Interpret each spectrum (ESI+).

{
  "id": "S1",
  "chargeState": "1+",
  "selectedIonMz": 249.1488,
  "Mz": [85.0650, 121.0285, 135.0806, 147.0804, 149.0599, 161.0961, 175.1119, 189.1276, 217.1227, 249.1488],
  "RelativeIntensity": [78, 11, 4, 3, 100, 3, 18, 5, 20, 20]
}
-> Composition C15H21O3+; not identified further. Estimated probability 1.00. Retention 9.8 min.
Peak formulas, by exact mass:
85.0650 C5H9O+
121.0285 C7H5O2+
149.0599 C9H9O2+
175.1119 C12H15O+
189.1276 C13H17O+
217.1227 C14H17O2+
249.1488 C15H21O3+ precursor

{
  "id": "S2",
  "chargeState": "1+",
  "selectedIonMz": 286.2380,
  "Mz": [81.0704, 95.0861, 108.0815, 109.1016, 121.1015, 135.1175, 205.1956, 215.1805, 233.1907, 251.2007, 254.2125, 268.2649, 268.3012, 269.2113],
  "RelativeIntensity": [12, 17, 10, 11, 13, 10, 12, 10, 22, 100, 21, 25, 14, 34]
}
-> Composition C16H32NO3+; not identified further. Estimated probability 1.00. Retention 9.9 min.
Peak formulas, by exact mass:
81.0704 C6H9+
95.0861 C7H11+
109.1016 C8H13+
121.1015 C9H13+
135.1175 C10H15+
205.1956 C15H25+
215.1805 C16H23+
233.1907 C16H25O+
251.2007 C16H27O2+
254.2125 C15H28NO2+
269.2113 C16H29O3+

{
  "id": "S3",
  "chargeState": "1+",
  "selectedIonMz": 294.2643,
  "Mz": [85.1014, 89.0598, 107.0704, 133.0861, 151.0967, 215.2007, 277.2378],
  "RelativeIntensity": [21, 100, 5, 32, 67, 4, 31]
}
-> C15H36NO4+; most likely C15H32O4 as [M+NH4]+. No structure assigned. Likely class: Organooxygen compounds. Estimated probability 0.99. Retention 9.9 min.
Possible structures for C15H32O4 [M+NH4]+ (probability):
0.45 2-[2-(2-nonoxyethoxy)ethoxy]ethanol, CCCCCCCCCOCCOCCOCCO
0.04 2-[2-[2-(7-methyloctoxy)ethoxy]ethoxy]ethanol, CC(C)CCCCCCOCCOCCOCCO
0.51 not listed
Peak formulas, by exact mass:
85.1014 C6H13+
107.0704 C4H11O3+
151.0967 C6H15O4+
277.2378 C15H33O4+

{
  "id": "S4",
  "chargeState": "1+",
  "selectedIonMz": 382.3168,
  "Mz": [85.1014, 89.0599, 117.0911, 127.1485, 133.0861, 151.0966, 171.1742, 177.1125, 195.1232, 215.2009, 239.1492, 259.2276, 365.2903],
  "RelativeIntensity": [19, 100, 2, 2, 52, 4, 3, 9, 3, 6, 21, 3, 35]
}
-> C19H44NO6+; most likely C19H40O6 as [M+NH4]+. No structure assigned. Likely class: Organooxygen compounds. Estimated probability 1.00. Retention 9.9 min.
Possible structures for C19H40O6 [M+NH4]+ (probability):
0.30 3,6,9,12,15-Pentaoxatetracosan-1-ol, CCCCCCCCCOCCOCCOCCOCCOCCO
0.05 CC(C)CCCCCCOCCOCCOCCOCCOCCO
0.03 CCCCCC(C)CCOCCOCCOCCOCCOCCO
0.62 not listed
Peak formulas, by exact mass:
85.1014 C6H13+
89.0599 C4H9O2+
133.0861 C6H13O3+
177.1125 C8H17O4+
239.1492 C10H23O6+
365.2903 C19H41O6+

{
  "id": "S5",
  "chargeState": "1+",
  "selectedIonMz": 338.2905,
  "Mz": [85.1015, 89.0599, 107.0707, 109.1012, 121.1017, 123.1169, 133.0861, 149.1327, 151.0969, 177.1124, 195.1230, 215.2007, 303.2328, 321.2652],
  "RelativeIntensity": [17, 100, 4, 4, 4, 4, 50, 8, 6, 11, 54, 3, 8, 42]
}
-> C17H40NO5+; most likely C17H36O5 as [M+NH4]+. No structure assigned. Likely class: Organooxygen compounds. Estimated probability 0.99. Retention 9.9 min.
Possible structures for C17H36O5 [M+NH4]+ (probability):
0.34 2-[2-[2-(2-nonoxyethoxy)ethoxy]ethoxy]ethanol, CCCCCCCCCOCCOCCOCCOCCO
0.06 2-[2-[2-[2-(7-methyloctoxy)ethoxy]ethoxy]ethoxy]ethanol, CC(C)CCCCCCOCCOCCOCCOCCO
0.60 not listed
Peak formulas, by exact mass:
85.1015 C6H13+
149.1327 C11H17+
151.0969 C6H15O4+
195.1230 C8H19O5+
321.2652 C17H37O5+

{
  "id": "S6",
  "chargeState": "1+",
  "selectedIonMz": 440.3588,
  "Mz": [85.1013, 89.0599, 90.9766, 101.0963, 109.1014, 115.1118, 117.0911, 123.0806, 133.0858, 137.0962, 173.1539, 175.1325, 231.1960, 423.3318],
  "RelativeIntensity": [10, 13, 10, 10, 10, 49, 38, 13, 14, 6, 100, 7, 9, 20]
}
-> C22H50NO7+; most likely C22H46O7 as [M+NH4]+. No structure assigned. Likely class: Organooxygen compounds. Estimated probability 0.96. Retention 10.0 min.
Possible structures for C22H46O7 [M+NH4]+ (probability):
0.24 CCCCOCC(C)OCC(C)OCC(C)OCC(C)OCC(C)OCC(C)O
0.07 CCCCOC(C)COC(C)COC(C)COC(C)COC(C)COC(C)CO
0.69 not listed
Peak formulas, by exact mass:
85.1013 C6H13+
89.0599 C4H9O2+
101.0963 C6H13O+
109.1014 C8H13+
115.1118 C7H15O+
117.0911 C6H13O2+
123.0806 C8H11O+
133.0858 C6H13O3+
137.0962 C9H13O+
173.1539 C10H21O2+
175.1325 C9H19O3+
231.1960 C13H27O3+
423.3318 C22H47O7+

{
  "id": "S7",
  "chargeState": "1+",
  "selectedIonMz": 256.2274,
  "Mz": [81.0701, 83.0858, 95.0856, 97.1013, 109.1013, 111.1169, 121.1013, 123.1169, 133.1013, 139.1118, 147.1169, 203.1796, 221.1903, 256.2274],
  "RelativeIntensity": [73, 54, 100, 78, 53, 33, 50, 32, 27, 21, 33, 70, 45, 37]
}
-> Composition C15H30NO2+; not identified further. Estimated probability 0.99. Retention 10.0 min.
Peak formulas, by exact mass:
81.0701 C6H9+
83.0858 C6H11+
95.0856 C7H11+
97.1013 C7H13+
109.1013 C8H13+
111.1169 C8H15+
121.1013 C9H13+
123.1169 C9H15+
133.1013 C10H13+
139.1118 C9H15O+
203.1796 C15H23+
221.1903 C15H25O+
256.2274 C15H30NO2+ precursor

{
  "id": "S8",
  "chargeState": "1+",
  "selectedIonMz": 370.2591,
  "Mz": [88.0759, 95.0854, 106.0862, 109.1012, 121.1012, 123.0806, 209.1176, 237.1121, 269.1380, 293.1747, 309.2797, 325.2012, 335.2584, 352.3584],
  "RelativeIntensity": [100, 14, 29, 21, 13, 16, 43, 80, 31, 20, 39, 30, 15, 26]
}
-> Composition C20H36NO5+; not identified further. Estimated probability 0.94. Retention 10.0 min.
Peak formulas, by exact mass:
88.0759 C4H10NO+
95.0854 C7H11+
106.0862 C4H12NO2+
109.1012 C8H13+
121.1012 C9H13+
123.0806 C8H11O+
209.1176 C12H17O3+
269.1380 C14H21O5+
293.1747 C17H25O4+
325.2012 C18H29O5+

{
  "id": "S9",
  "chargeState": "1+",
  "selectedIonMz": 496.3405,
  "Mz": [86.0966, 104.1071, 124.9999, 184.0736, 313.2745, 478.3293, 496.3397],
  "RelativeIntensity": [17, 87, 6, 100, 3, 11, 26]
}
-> Lipid: LPC 16:0 (C24H50NO7P, [M+H]+). Retention 10.1 min.
Peak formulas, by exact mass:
86.0966 C5H12N+
104.1071 C5H14NO+
124.9999 C2H6O4P+
184.0736 C5H15NO4P+
478.3293 C24H49NO6P+
496.3397 C24H51NO7P+ precursor

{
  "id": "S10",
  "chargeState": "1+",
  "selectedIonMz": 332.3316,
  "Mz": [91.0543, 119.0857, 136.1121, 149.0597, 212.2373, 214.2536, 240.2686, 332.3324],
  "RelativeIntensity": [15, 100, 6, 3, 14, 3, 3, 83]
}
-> Composition C23H42N+; not identified further. Likely class: Benzene and substituted derivatives. Estimated probability 1.00. Retention 10.1 min.
Peak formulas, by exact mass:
91.0543 C7H7+
119.0857 C9H11+
136.1121 C9H14N+
212.2373 C14H30N+
332.3324 C23H42N+ precursor

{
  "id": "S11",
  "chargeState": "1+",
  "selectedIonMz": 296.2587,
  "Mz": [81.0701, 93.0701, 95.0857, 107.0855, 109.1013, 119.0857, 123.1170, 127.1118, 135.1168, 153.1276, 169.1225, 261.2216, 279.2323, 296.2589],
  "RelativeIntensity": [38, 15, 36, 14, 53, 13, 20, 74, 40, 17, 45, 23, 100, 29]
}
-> Composition C18H34NO2+; not identified further. Estimated probability 0.98. Retention 10.1 min.
Peak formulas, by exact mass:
81.0701 C6H9+
93.0701 C7H9+
95.0857 C7H11+
107.0855 C8H11+
109.1013 C8H13+
119.0857 C9H11+
123.1170 C9H15+
127.1118 C8H15O+
135.1168 C10H15+
153.1276 C10H17O+
169.1225 C10H17O2+
261.2216 C18H29O+
279.2323 C18H31O2+
296.2589 C18H34NO2+ precursor

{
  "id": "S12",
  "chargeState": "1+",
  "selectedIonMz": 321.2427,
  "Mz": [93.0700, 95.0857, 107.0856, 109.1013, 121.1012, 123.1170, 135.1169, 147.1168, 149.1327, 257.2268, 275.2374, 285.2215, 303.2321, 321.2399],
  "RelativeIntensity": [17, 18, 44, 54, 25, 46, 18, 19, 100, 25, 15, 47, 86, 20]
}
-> Composition C20H33O3+; not identified further. Likely class: Prenol lipids. Estimated probability 1.00. Retention 10.1 min.
Peak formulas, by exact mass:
93.0700 C7H9+
95.0857 C7H11+
107.0856 C8H11+
109.1013 C8H13+
121.1012 C9H13+
123.1170 C9H15+
135.1169 C10H15+
147.1168 C11H15+
149.1327 C11H17+
257.2268 C19H29+
275.2374 C19H31O+
285.2215 C20H29O+
303.2321 C20H31O2+
321.2399 C20H33O3+ precursor

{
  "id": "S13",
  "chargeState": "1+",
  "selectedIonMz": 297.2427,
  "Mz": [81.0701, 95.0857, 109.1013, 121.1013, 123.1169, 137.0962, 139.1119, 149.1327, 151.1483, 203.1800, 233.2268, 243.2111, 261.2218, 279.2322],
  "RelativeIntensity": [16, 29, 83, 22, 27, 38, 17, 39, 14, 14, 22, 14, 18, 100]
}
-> Composition C18H33O3+; not identified further. Estimated probability 1.00. Retention 10.2 min.
Peak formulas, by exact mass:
81.0701 C6H9+
95.0857 C7H11+
109.1013 C8H13+
121.1013 C9H13+
123.1169 C9H15+
137.0962 C9H13O+
139.1119 C9H15O+
149.1327 C11H17+
151.1483 C11H19+
203.1800 C15H23+
233.2268 C17H29+
243.2111 C18H27+
261.2218 C18H29O+
279.2322 C18H31O2+

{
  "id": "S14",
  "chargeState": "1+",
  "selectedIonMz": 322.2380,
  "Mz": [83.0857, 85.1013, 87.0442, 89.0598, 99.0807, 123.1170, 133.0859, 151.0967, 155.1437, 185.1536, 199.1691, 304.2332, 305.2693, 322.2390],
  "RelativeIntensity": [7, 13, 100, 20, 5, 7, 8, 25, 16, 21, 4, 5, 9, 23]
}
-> C19H32NO3+; most likely C19H28O3 as [M+NH4]+. No structure assigned. Estimated probability 0.92. Retention 10.3 min.
Peak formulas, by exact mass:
83.0857 C6H11+
85.1013 C6H13+
87.0442 C4H7O2+
99.0807 C6H11O+
123.1170 C9H15+
155.1437 C10H19O+
185.1536 C11H21O2+
322.2390 C19H32NO3+ precursor

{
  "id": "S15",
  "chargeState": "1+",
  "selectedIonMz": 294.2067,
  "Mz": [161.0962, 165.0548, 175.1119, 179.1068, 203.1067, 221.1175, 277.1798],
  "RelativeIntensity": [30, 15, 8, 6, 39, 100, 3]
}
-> Composition C17H28NO3+; not identified further. Likely class: Benzene and substituted derivatives. Estimated probability 1.00. Retention 10.3 min.
Peak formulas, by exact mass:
161.0962 C11H13O+
165.0548 C9H9O3+
175.1119 C12H15O+
179.1068 C11H15O2+
221.1175 C13H17O3+

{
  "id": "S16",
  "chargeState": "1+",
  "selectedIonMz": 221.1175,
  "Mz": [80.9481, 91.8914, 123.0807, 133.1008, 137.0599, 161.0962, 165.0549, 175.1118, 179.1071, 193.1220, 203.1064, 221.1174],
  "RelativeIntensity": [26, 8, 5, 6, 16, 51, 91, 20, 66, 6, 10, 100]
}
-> Composition C13H17O3+; not identified further. Estimated probability 1.00. Retention 10.3 min.
Peak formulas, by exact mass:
123.0807 C8H11O+
133.1008 C10H13+
137.0599 C8H9O2+
161.0962 C11H13O+
165.0549 C9H9O3+
175.1118 C12H15O+
179.1071 C11H15O2+
193.1220 C12H17O2+
203.1064 C13H15O2+
221.1174 C13H17O3+ precursor

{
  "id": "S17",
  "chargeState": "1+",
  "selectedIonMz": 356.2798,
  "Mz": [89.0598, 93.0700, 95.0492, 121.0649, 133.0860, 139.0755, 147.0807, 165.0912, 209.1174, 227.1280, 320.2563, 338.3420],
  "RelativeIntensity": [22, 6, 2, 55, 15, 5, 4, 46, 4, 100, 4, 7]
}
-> Composition C20H38NO4+; not identified further. Likely class: Benzene and substituted derivatives. Estimated probability 1.00. Retention 10.3 min.
Peak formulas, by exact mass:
93.0700 C7H9+
121.0649 C8H9O+
139.0755 C8H11O2+
165.0912 C10H13O2+
227.1280 C12H19O4+

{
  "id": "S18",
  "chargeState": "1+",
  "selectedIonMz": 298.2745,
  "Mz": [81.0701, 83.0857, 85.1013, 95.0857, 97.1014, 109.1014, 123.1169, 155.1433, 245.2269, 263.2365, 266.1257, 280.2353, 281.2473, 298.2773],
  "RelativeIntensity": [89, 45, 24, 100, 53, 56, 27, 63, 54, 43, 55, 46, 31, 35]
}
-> Composition C18H36NO2+; not identified further. Likely class: Fatty Acyls. Estimated probability 1.00. Retention 10.4 min.
Possible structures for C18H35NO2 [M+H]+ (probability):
0.17 CCCCCCCCCC(=O)CCCCCCCC(N)=O (in silico)
0.04 8-(3-octyloxiran-2-yl)octanamide, CCCCCCCCC1OC1CCCCCCCC(N)=O
0.79 not listed
Peak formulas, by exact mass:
81.0701 C6H9+
83.0857 C6H11+
85.1013 C6H13+
95.0857 C7H11+
97.1014 C7H13+
109.1014 C8H13+
123.1169 C9H15+
155.1433 C10H19O+
245.2269 C18H29+
263.2365 C18H31O+
281.2473 C18H33O2+
298.2773 C18H36NO2+ precursor

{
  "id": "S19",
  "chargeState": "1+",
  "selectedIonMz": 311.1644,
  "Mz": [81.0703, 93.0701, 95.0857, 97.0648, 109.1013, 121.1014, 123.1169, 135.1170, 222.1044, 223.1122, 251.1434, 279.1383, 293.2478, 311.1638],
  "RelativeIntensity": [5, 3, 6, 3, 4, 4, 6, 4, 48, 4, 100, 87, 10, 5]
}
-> Composition C20H23O3+; not identified further. Estimated probability 0.99. Retention 10.5 min.
Peak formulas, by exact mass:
81.0703 C6H9+
95.0857 C7H11+
123.1169 C9H15+
135.1170 C10H15+
222.1044 C16H14O+•
223.1122 C16H15O+
251.1434 C18H19O+
279.1383 C19H19O2+
311.1638 C20H23O3+ precursor

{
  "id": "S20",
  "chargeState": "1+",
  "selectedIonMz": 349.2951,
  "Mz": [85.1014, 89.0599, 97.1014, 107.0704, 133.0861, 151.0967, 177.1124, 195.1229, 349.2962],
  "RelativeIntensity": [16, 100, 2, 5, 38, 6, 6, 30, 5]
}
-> Composition C19H41O5+; not identified further. Likely class: Organooxygen compounds. Estimated probability 1.00. Retention 10.5 min.
Peak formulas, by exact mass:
85.1014 C6H13+
107.0704 C4H11O3+
151.0967 C6H15O4+
195.1229 C8H19O5+
349.2962 C19H41O5+ precursor

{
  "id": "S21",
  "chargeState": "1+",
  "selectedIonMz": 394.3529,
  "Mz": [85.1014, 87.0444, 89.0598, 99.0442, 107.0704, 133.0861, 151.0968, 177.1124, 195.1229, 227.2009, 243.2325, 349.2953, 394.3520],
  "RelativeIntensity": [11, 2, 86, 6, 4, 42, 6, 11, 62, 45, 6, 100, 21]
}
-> C21H48NO5+; most likely C21H44O5 as [M+NH4]+. No structure assigned. Likely class: Organooxygen compounds. Estimated probability 0.96. Retention 10.5 min.
Possible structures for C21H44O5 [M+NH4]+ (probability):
0.49 2-[2-[2-(2-tridecoxyethoxy)ethoxy]ethoxy]ethanol, CCCCCCCCCCCCCOCCOCCOCCOCCO
0.51 not listed
Peak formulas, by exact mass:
85.1014 C6H13+
99.0442 C5H7O2+
107.0704 C4H11O3+
151.0968 C6H15O4+
195.1229 C8H19O5+
349.2953 C19H41O5+
394.3520 C21H48NO5+ precursor

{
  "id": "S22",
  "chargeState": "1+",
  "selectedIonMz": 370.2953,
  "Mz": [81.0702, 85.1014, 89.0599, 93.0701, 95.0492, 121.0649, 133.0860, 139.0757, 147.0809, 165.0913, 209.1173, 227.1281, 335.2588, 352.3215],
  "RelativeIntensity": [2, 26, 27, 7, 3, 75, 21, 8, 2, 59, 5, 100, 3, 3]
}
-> C21H40NO4+; most likely C21H36O4 as [M+NH4]+. No structure assigned. Likely class: Phenol ethers. Estimated probability 0.99. Retention 10.6 min.
Possible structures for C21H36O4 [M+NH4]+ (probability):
0.29 CCCCCCC(C)(C)c1ccc(OCCOCCOCCO)cc1
0.71 not listed
Peak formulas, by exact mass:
85.1014 C6H13+
93.0701 C7H9+
121.0649 C8H9O+
139.0757 C8H11O2+
165.0913 C10H13O2+
227.1281 C12H19O4+

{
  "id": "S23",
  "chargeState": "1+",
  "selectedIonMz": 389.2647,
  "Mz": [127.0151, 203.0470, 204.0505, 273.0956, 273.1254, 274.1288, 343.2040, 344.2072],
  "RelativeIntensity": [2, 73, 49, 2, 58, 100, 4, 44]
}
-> Unknown. Retention 10.7 min.

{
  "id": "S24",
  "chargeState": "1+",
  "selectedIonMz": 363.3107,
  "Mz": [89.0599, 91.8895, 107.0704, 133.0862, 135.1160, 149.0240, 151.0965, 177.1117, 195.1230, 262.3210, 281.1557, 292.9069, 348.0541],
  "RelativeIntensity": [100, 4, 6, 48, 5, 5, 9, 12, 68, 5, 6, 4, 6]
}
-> C20H43O5+; most likely C20H42O5 as [M+H]+. No structure assigned. Likely class: Organooxygen compounds. Estimated probability 0.97. Retention 10.7 min.
Possible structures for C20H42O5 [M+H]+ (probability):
0.30 3,6,9,12-Tetraoxatetracosan-1-ol, CCCCCCCCCCCCOCCOCCOCCOCCO
0.08 2-[2-[2-(2-dodecan-2-yloxyethoxy)ethoxy]ethoxy]ethanol, CCCCCCCCCCC(C)OCCOCCOCCOCCO
0.62 not listed
Peak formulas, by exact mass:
107.0704 C4H11O3+
135.1160 C10H15+
151.0965 C6H15O4+
195.1230 C8H19O5+

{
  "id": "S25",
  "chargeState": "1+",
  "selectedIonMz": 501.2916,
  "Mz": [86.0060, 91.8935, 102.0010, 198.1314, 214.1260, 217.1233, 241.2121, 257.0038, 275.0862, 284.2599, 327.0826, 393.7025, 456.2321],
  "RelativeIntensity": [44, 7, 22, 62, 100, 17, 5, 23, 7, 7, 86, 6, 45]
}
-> Unassigned. Retention 10.8 min.

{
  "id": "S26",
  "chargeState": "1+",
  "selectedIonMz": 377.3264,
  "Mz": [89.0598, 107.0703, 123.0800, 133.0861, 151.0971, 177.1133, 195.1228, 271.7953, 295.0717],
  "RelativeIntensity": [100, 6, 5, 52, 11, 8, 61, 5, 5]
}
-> C21H45O5+; most likely C21H44O5 as [M+H]+. No structure assigned. Likely class: Organooxygen compounds. Estimated probability 0.97. Retention 10.9 min.
Possible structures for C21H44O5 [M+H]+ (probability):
0.46 2-[2-[2-(2-tridecoxyethoxy)ethoxy]ethoxy]ethanol, CCCCCCCCCCCCCOCCOCCOCCOCCO
0.03 2-[2-[2-[2-(11-methyldodecoxy)ethoxy]ethoxy]ethoxy]ethanol, CC(C)CCCCCCCCCCOCCOCCOCCOCCO
0.51 not listed
Peak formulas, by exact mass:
107.0703 C4H11O3+
123.0800 C8H11O+
151.0971 C6H15O4+
195.1228 C8H19O5+

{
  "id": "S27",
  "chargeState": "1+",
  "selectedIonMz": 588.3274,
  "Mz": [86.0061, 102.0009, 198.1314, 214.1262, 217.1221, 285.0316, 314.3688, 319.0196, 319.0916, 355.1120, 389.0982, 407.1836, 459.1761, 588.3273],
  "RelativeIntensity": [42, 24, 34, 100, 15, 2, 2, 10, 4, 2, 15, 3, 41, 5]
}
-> No confident match or formula. Retention 11.6 min.

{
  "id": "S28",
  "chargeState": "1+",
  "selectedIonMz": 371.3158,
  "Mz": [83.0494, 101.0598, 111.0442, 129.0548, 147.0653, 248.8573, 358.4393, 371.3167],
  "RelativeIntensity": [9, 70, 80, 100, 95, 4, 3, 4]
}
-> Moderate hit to Di(2-ethylhexyl) adipate, CCCCC(CC)COC(=O)CCCCC(=O)OCC(CC)CCCC; C22H42O4 as [M+H]+. The formula is firmer than the structure. Class: Lipids and lipid-like molecules / Fatty Acyls. Retention 11.7 min.
Peak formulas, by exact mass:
83.0494 C5H7O+
101.0598 C5H9O2+
111.0442 C6H7O2+
129.0548 C6H9O3+
147.0653 C6H11O4+
371.3167 C22H43O4+ precursor

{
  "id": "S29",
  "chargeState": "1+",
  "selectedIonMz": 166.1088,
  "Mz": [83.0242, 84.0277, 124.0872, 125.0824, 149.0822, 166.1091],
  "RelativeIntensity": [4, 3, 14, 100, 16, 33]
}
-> Composition C7H12N5+; not identified further. Estimated probability 1.00. Retention 11.7 min.
Peak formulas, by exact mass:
124.0872 C6H10N3+
125.0824 C5H9N4+
149.0822 C7H9N4+
166.1091 C7H12N5+ precursor

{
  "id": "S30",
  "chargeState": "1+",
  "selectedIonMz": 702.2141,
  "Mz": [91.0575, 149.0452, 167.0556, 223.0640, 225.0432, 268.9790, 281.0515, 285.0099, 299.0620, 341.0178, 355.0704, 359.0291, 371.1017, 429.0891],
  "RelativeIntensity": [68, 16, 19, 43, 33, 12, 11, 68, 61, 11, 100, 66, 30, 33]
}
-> Unassigned. Retention 11.8 min.

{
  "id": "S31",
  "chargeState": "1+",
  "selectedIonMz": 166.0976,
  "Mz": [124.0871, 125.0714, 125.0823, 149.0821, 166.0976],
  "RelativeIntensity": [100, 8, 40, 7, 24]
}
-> C8H12N3O+; most likely C8H11N3O as [M+H]+. No structure assigned. Likely class: Organonitrogen compounds. Estimated probability 0.99. Retention 12.0 min.
Possible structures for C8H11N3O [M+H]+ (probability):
0.08 N-(2,5-dimethylpyrimidin-4-yl)acetamide, CC(=O)Nc1nc(C)ncc1C (in silico)
0.06 N-(2,6-dimethylpyrimidin-4-yl)acetamide, CC(=O)Nc1cc(C)nc(C)n1 (in silico)
0.06 N-(4,6-dimethylpyrimidin-2-yl)acetamide, CC(=O)Nc1nc(C)cc(C)n1
0.80 not listed
Peak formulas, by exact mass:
124.0871 C6H10N3+
125.0714 C6H9N2O+
166.0976 C8H12N3O+ precursor

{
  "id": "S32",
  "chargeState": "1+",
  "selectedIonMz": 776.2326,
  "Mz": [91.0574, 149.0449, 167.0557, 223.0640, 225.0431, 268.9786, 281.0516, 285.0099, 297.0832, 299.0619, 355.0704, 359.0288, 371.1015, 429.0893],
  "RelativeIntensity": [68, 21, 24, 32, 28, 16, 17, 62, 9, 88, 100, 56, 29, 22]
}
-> No confident match or formula. Retention 12.5 min.

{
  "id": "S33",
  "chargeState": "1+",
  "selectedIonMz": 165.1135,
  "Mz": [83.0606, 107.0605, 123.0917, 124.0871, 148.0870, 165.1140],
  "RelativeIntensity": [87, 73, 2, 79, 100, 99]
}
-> Composition C8H13N4+; not identified further. Estimated probability 1.00. Retention 13.0 min.
Peak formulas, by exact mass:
83.0606 C4H7N2+
107.0605 C6H7N2+
124.0871 C6H10N3+
148.0870 C8H10N3+
165.1140 C8H13N4+ precursor

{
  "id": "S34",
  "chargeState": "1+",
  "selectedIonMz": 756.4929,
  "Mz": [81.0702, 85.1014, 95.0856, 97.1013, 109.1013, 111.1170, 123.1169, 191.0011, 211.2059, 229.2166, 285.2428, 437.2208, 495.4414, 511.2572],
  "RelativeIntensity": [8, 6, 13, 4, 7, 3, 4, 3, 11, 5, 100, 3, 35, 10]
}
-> SQDG 14:0_14:0, C37H70O12S, [M+NH4]+; sulfoquinovosyldiacylglycerol by its class-specific fragments. Retention 13.0 min.
Peak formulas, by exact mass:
81.0702 C6H9+
85.1014 C6H13+
95.0856 C7H11+
97.1013 C7H13+
109.1013 C8H13+
123.1169 C9H15+
211.2059 C14H27O+
229.2166 C14H29O2+
285.2428 C17H33O3+
495.4414 C31H59O4+
511.2572 C23H43O10S+

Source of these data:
Source given for the study: Ocean Environmental Samples
MS platform: Q Exactive
Method: Q Exactive LC-MS
Dataset: 220420 PlumesBlooms EnvMetabOrbi
Keywords: Ocean
